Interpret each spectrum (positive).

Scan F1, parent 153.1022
70.9421 / 30, 93.0697 / 33 C7H9+ (loss of CH4N2O), 107.0851 / 33
110.0839 / 30, 111.0440 / 29, 111.9685 / 62
122.0839 / 29, 123.0917 / 382 C7H11N2+ (loss of CH2O), 125.0598 / 33
129.9790 / 46, 135.0916 / 396 C8H11N2+ (loss of H2O), 153.1022 / 999 C8H13N2O+ precursor
The ion is C8H13N2O+. Estimated probability 0.98. Eluted at 60 s.
Structure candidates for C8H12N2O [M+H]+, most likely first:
  0.12 2-(3,6-dimethylpyrazin-2-yl)ethanol, Cc1cnc(C)c(CCO)n1
  0.04 Cc1cnc(CCO)c(C)n1 (in silico)
  0.84 other

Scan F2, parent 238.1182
70.0654 / 999 C4H8N+ (loss of C7H8N2O3), 89.0598 / 59, 95.0604 / 406 C5H7N2+ (loss of C6H9NO3)
133.0851 / 40, 192.1128 / 393 C10H14N3O+ (loss of CH2O2), 238.1177 / 235 C11H16N3O3+ precursor
C11H16N3O3+; most likely C11H15N3O3 as [M+H]+. No structure assigned. Likely class: Carboxylic acids and derivatives. Estimated probability 0.97. Eluted at 69 s.

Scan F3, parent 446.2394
70.0654 / 999 C4H8N+, 83.8747 / 42, 86.0967 / 56 C5H12N+
98.0602 / 67 C5H8NO+, 126.0550 / 250 C6H8NO2+, 127.0865 / 222 C6H11N2O+
195.1125 / 181 C10H15N2O2+, 213.2598 / 42, 224.1407 / 57
252.1348 / 181 C12H18N3O3+ (loss of C10H14N2O2), 321.1941 / 50, 349.1868 / 194 C17H25N4O4+ (loss of C5H7NO)
446.2391 / 295 C22H32N5O5+ precursor
C22H32N5O5+; most likely C22H31N5O5 as [M+H]+. No structure assigned. Likely class: Carboxylic acids and derivatives. Estimated probability 0.97. Eluted at 70 s.
Structure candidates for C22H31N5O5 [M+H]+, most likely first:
  0.20 O=C1NCC(=O)N2CCCC2C(=O)N2CCCC2C(=O)N2CCCC2C(=O)N2CCCC12 (in silico)
  0.80 other

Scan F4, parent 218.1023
98.0601 / 476 C5H8NO+ (loss of C4H8O4), 99.0438 / 121 C5H7O2+ (loss of C4H9NO3), 102.0551 / 68 C4H8NO2+ (loss of C5H8O3)
120.0806 / 75 C8H10N+ (loss of CH6O5), 128.9509 / 70, 144.0655 / 999 C6H10NO3+ (loss of C3H6O2)
146.9619 / 41, 154.9415 / 40, 165.0910 / 67
172.9526 / 198, 176.9718 / 220, 183.1015 / 402
190.9627 / 176, 194.9436 / 221, 194.9823 / 59
C9H16NO5+; most likely C9H15NO5 as [M+H]+. No structure assigned. Estimated probability 0.90. Eluted at 73 s.
Structure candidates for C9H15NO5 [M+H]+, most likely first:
  0.31 2-(butanoylamino)pentanedioic acid, CCCC(=O)NC(CCC(=O)O)C(=O)O
  0.69 other

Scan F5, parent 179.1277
59.0496 / 876 C3H7O+ (loss of C5H12O3), 73.0650 / 999 C4H9O+ (loss of C4H10O3), 89.0597 / 630 C4H9O2+ (loss of C4H10O2)
103.0753 / 362 C5H11O2+ (loss of C3H8O2), 117.0911 / 280 C6H13O2+ (loss of C2H6O2), 119.0491 / 77
120.0811 / 73, 128.9508 / 55, 155.9751 / 232
C8H19O4+; most likely C8H18O4 as [M+H]+. No structure assigned. Likely class: Organooxygen compounds. Estimated probability 1.00. Eluted at 73 s.

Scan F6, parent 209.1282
53.9410 / 45, 59.0496 / 55 C3H7O+ (loss of C8H10N2O), 70.0095 / 42
70.0655 / 55 C4H8N+ (loss of C7H9NO2), 82.0653 / 241 C5H8N+ (loss of C6H9NO2), 84.9597 / 90
89.0597 / 200, 96.0444 / 67 C5H6NO+ (loss of C6H11NO), 120.0808 / 80 C8H10N+ (loss of C3H7NO2)
149.0595 / 128 C9H9O2+ (loss of C2H8N2), 167.0698 / 56, 186.9644 / 65
191.0339 / 65, 191.1176 / 248 C11H15N2O+ (loss of H2O), 203.9387 / 118
209.1288 / 999 C11H17N2O2+ precursor
The ion is C11H17N2O2+. Estimated probability 0.99. Eluted at 79 s.

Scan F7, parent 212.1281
70.0656 / 127 C4H8N+ (loss of C7H10O3), 84.0811 / 44 C5H10N+ (loss of C6H8O3), 88.0757 / 82 C4H10NO+ (loss of C7H8O2)
105.0335 / 49 C7H5O+ (loss of C4H13NO2), 112.0757 / 999 C6H10NO+ (loss of C5H8O2), 149.0598 / 74 C9H9O2+ (loss of C2H9NO)
175.0862 / 52, 188.9244 / 42, 193.1336 / 53
194.0819 / 43, 194.1171 / 65 C11H16NO2+ (loss of H2O), 212.1283 / 200 C11H18NO3+ precursor
The ion is C11H18NO3+. Estimated probability 1.00. Eluted at 80 s.

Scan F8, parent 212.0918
70.0655 / 115 C4H8N+ (loss of C6H6O4), 82.0263 / 47, 83.0215 / 68
84.0811 / 49 C5H10N+ (loss of C5H4O4), 88.0757 / 160 C4H10NO+ (loss of C6H4O3), 96.0445 / 56 C5H6NO+ (loss of C5H8O3)
105.0334 / 65 C7H5O+ (loss of C3H9NO3), 110.0713 / 49, 112.0757 / 999 C6H10NO+ (loss of C4H4O3)
113.0597 / 104 C6H9O2+ (loss of C4H5NO2), 124.0395 / 474 C6H6NO2+ (loss of C4H8O2), 149.0598 / 192 C9H9O2+ (loss of CH5NO2)
171.0988 / 115, 175.0860 / 53, 188.9252 / 71
193.9290 / 57, 194.0813 / 243 C10H12NO3+ (loss of H2O), 212.0925 / 109 C10H14NO4+ precursor
The ion is C10H14NO4+. Estimated probability 0.99. Eluted at 83 s.
Structure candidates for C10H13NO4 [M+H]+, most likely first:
  0.05 2-[bis(2-hydroxyethyl)amino]cyclohexa-2,5-diene-1,4-dione, O=C1C=CC(=O)C(N(CCO)CCO)=C1
  0.05 O=C(OCCOCCO)c1ccccn1 (in silico)
  0.04 O=C(OCCOCCO)c1cccnc1 (in silico)
  0.86 other

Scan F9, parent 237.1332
55.9349 / 57, 87.0441 / 999 C4H7O2+ (loss of C6H14O4), 136.0759 / 138
165.0546 / 53, 182.0812 / 53, 203.9382 / 47
213.9226 / 169
C10H21O6+; most likely C10H20O6 as [M+H]+. No structure assigned. Estimated probability 0.99. Eluted at 104 s.
Structure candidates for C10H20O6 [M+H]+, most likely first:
  0.20 2-[2-[2-(2-hydroxyethoxy)ethoxy]ethoxy]ethyl acetate, CC(=O)OCCOCCOCCOCCO (in silico)
  0.80 other

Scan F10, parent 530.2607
70.0654 / 999 C4H8N+, 116.0705 / 67 C5H10NO2+, 126.0549 / 126 C6H8NO2+
127.0867 / 51 C6H11N2O+, 136.0757 / 233 C8H10NO+, 155.0810 / 46 C7H11N2O2+
173.0920 / 134 C7H13N2O3+, 213.1241 / 99 C10H17N2O3+, 233.1290 / 171 C13H17N2O2+
261.1234 / 124 C14H17N2O3+, 270.1444 / 157 C12H20N3O4+, 367.1989 / 200
C26H36N5O7+; most likely C26H35N5O7 as [M+H]+. No structure assigned. Likely class: Polypeptides. Estimated probability 1.00. Eluted at 118 s.
Structure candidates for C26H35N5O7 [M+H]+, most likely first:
  0.19 NC(Cc1ccc(O)cc1)C(=O)N1CCCC1C(=O)N1CCCC1C(=O)NCC(=O)N1CCCC1C(=O)O (in silico)
  0.81 other

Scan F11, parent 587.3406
60.0448 / 332 C2H6NO+, 70.0654 / 878 C4H8N+, 86.0965 / 722 C5H12N+
157.0973 / 550 C7H13N2O2+, 167.0814 / 225 C8H11N2O2+, 173.1286 / 205 C8H17N2O2+
185.0921 / 779 C8H13N2O3+, 201.1231 / 197 C9H17N2O3+, 236.1031 / 184 C11H14N3O3+
254.1134 / 999 C11H16N3O4+, 272.1237 / 476 C11H18N3O5+, 339.2031 / 160 C16H27N4O4+
349.1870 / 205 C17H25N4O4+, 357.2136 / 220 C16H29N4O5+, 367.1980 / 556 C17H27N4O5+
385.2081 / 461 C17H29N4O6+, 470.2980 / 188 C22H40N5O6+ (loss of C4H7NO3), 498.2914 / 273 C23H40N5O7+ (loss of C3H7NO2)
C26H47N6O9+; most likely C26H46N6O9 as [M+H]+. No structure assigned. Likely class: Polypeptides. Estimated probability 0.99. Eluted at 166 s.

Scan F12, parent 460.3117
70.0654 / 237, 73.0650 / 647 C4H9O+, 87.0440 / 79 C4H7O2+
89.0597 / 999 C4H9O2+, 117.0910 / 873 C6H13O2+, 133.0859 / 594 C6H13O3+
161.1174 / 220 C8H17O3+, 177.1120 / 110 C8H17O4+, 443.2846 / 89 C20H43O10+ (loss of NH3)
The ion is C20H46NO10+. Likely class: Organooxygen compounds. Estimated probability 1.00. Eluted at 190 s.

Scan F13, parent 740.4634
70.0655 / 232, 87.0441 / 221 C4H7O2+, 89.0597 / 999 C4H9O2+
133.0859 / 643 C6H13O3+, 177.1120 / 162 C8H17O4+
The ion is C32H70NO17+. Likely class: Organooxygen compounds. Estimated probability 0.91. Eluted at 197 s.

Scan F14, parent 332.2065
89.0597 / 647 C4H9O2+, 93.0699 / 136 C7H9+, 121.0648 / 999 C8H9O+
133.0860 / 318 C6H13O3+ (loss of C10H17NO3), 149.0599 / 123 C9H9O2+ (loss of C7H21NO4), 165.0912 / 405 C10H13O2+ (loss of C6H17NO4)
209.1170 / 111, 315.1811 / 241 C16H27O6+ (loss of NH3)
The ion is C16H30NO6+. Likely class: Phenol ethers. Estimated probability 1.00. Eluted at 228 s.

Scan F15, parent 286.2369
51.9042 / 39, 51.9530 / 40, 67.0545 / 49 C5H7+
71.0495 / 49 C4H7O+, 91.9311 / 54, 95.0854 / 175 C7H11+ (loss of C9H21NO3)
97.1010 / 105 C7H13+ (loss of C9H19NO3), 128.1432 / 266 C8H18N+ (loss of C8H14O3), 140.1073 / 259 C8H14NO+ (loss of C8H18O2)
144.1017 / 92 C7H14NO2+ (loss of C9H18O), 158.1177 / 904 C8H16NO2+ (loss of C8H16O), 163.8040 / 49
240.9103 / 188, 250.2166 / 84 C16H28NO+ (loss of 2 H2O), 268.2260 / 497
286.2366 / 999 C16H32NO3+ precursor
The ion is C16H32NO3+. Estimated probability 0.99. Eluted at 240 s.

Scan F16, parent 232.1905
56.0499 / 284 C3H6N+ (loss of C9H20O3), 57.0703 / 79 C4H9+ (loss of C8H17NO3), 58.0656 / 999 C3H8N+ (loss of C9H18O3)
71.0858 / 94 C5H11+ (loss of C7H15NO3), 74.0239 / 107 C2H4NO2+ (loss of C10H22O), 74.0603 / 415 C3H8NO+ (loss of C9H18O2)
84.0446 / 49 C4H6NO+ (loss of C8H20O2), 102.0549 / 952 C4H8NO2+ (loss of C8H18O), 186.1853 / 593 C11H24NO+ (loss of CH2O2)
232.1902 / 380 C12H26NO3+ precursor
C12H26NO3+; most likely C12H25NO3 as [M+H]+. No structure assigned. Likely class: Carboxylic acids and derivatives. Estimated probability 1.00. Eluted at 242 s.
Structure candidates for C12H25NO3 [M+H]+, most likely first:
  0.41 2-amino-4-octoxybutanoic acid, CCCCCCCCOCCC(N)C(=O)O
  0.59 other

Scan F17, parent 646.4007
89.0597 / 319 C4H9O2+, 97.1011 / 98 C7H13+, 133.0860 / 207 C6H13O3+
215.1281 / 999 C11H19O4+, 216.1315 / 42, 259.1535 / 186 C13H23O5+
303.1790 / 111
C29H60NO14+; most likely C29H56O14 as [M+NH4]+. No structure assigned. Estimated probability 0.96. Eluted at 247 s.
Structure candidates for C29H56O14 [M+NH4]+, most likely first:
  0.16 O=C(O)CCCCCCCC(=O)OCCOCCOCCOCCOCCOCCOCCOCCOCCOCCO (in silico)
  0.84 other

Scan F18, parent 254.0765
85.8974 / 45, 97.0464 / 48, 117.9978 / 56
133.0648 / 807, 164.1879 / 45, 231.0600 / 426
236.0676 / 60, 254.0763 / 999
Unassigned. Eluted at 248 s.

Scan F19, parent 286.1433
59.0496 / 198 C3H7O+, 69.0702 / 56 C5H9+, 81.0336 / 53 C5H5O+
109.0284 / 47 C6H5O2+ (loss of C11H15NO), 112.0757 / 47 C6H10NO+ (loss of C11H10O2), 135.0444 / 175 C8H7O2+ (loss of C9H13NO)
143.0490 / 52 C10H7O+ (loss of C7H13NO2), 201.0547 / 999 C12H9O3+ (loss of C5H11N), 286.1429 / 624 C17H20NO3+ precursor
The ion is C17H20NO3+. Likely class: Benzodioxoles. Estimated probability 1.00. Eluted at 316 s.

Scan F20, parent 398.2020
59.0497 / 101 C3H7O+, 75.0444 / 86 C3H7O2+, 81.0335 / 383 C5H5O+
85.0286 / 106 C4H5O2+, 87.0442 / 173 C4H7O2+, 95.0491 / 241 C6H7O+
97.0284 / 107 C5H5O2+, 99.0441 / 460 C5H7O2+, 109.0286 / 301 C6H5O2+
111.0443 / 255 C6H7O2+, 113.0597 / 110 C6H9O2+, 125.0596 / 180 C7H9O2+
127.0390 / 205 C6H7O3+, 127.0754 / 156 C7H11O2+, 141.0546 / 262 C7H9O3+
155.0705 / 999 C8H11O3+, 159.0651 / 103 C7H11O4+, 173.0805 / 311 C8H13O4+
C16H32NO10+; most likely C16H28O10 as [M+NH4]+. No structure assigned. Estimated probability 0.82. Eluted at 322 s.

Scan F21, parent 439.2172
59.0496 / 677 C3H7O+, 81.0337 / 152 C5H5O+, 83.0857 / 159 C6H11+
87.0442 / 571 C4H7O2+, 89.0598 / 148 C4H9O2+, 95.0492 / 264 C6H7O+
99.0441 / 593 C5H7O2+, 109.0284 / 193 C6H5O2+, 113.0597 / 176 C6H9O2+
119.0703 / 428 C5H11O3+, 127.0389 / 78 C6H7O3+, 133.0859 / 133 C6H13O3+
141.0546 / 392 C7H9O3+, 143.0705 / 186 C7H11O3+, 155.0704 / 999 C8H11O3+
173.0809 / 202 C8H13O4+, 199.0965 / 299 C10H15O4+, 217.1082 / 131
Best ion formula, uncertain: C19H35O11+. Estimated probability 0.81. Eluted at 342 s.

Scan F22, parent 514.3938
57.0704 / 222 C4H9+, 69.0703 / 46 C5H9+, 71.0858 / 458 C5H11+
73.0653 / 45 C4H9O+, 85.1014 / 213 C6H13+, 89.0598 / 999 C4H9O2+
133.0860 / 420 C6H13O3+, 177.1126 / 76 C8H17O4+, 202.1082 / 46 C9H16NO4+
402.3196 / 46, 496.5526 / 51
C25H56NO9+; most likely C25H52O9 as [M+NH4]+. No structure assigned. Likely class: Organooxygen compounds. Estimated probability 0.96. Eluted at 344 s.
Structure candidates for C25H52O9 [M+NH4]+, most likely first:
  0.46 CCCCCCCCCOCCOCCOCCOCCOCCOCCOCCOCCO
  0.03 CC(C)CCCCCCOCCOCCOCCOCCOCCOCCOCCOCCO (in silico)
  0.51 other

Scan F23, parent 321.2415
67.0547 / 329 C5H7+, 69.0701 / 514 C5H9+, 71.0860 / 264
79.0545 / 492 C6H7+, 81.0701 / 610 C6H9+, 93.0700 / 560 C7H9+
97.0649 / 332 C6H9O+, 99.0806 / 158 C6H11O+, 105.0699 / 319 C8H9+
119.0856 / 283 C9H11+, 121.1014 / 648 C9H13+, 131.0855 / 159 C10H11+ (loss of C10H22O3)
135.1169 / 154 C10H15+ (loss of C10H18O3), 139.1118 / 270 C9H15O+ (loss of C11H18O2), 145.1013 / 400 C11H13+ (loss of C9H20O3)
147.1169 / 154 C11H15+ (loss of C9H18O3), 163.1116 / 279 C11H15O+ (loss of C9H18O2), 321.2416 / 999 C20H33O3+ precursor
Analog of Dihydrotestosterone (CC12CCC3C(CCC4CC(=O)CCC43C)C1CCC2O); mass difference +30.0106, +CH2O. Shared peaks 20, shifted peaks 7. So [M+H]+ of C20H32O3. The link is tentative. Eluted at 345 s.

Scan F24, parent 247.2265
57.0704 / 871 C4H9+ (loss of C10H22O3), 71.0859 / 999 C5H11+ (loss of C9H20O3), 85.1013 / 846 C6H13+ (loss of C8H18O3)
89.0598 / 353, 99.1167 / 51 C7H15+ (loss of C7H16O3), 107.0704 / 264 C4H11O3+ (loss of C10H20)
124.0869 / 490
The ion is C14H31O3+. Likely class: Organooxygen compounds. Estimated probability 0.99. Eluted at 355 s.

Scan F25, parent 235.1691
57.0704 / 162 C4H9+ (loss of C11H14O2), 59.0497 / 33 C3H7O+ (loss of C12H16O), 85.0286 / 12 C4H5O2+ (loss of C11H18)
113.0596 / 10 C6H9O2+ (loss of C9H14), 123.0439 / 9 C7H7O2+ (loss of C8H16), 179.1068 / 211 C11H15O2+ (loss of C4H8)
235.1694 / 999 C15H23O2+ precursor
The ion is C15H23O2+. Estimated probability 1.00. Eluted at 373 s.

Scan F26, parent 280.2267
51.0138 / 35, 61.8932 / 35, 80.0496 / 57 C5H6N+
90.9770 / 56, 150.1281 / 183 C10H16N+ (loss of C7H14O2), 185.8025 / 50
260.9102 / 45, 262.2156 / 413 C17H28NO+ (loss of H2O), 280.2267 / 999 C17H30NO2+ precursor
The ion is C17H30NO2+. Estimated probability 0.96. Eluted at 387 s.

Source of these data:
Organism: Homo sapiens
MS platform: Q Exactive
Preparation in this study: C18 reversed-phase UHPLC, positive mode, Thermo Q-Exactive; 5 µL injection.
Time: 16:00
Method: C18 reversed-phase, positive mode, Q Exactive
Title: SEED - - part 1 Jan 2018
Repository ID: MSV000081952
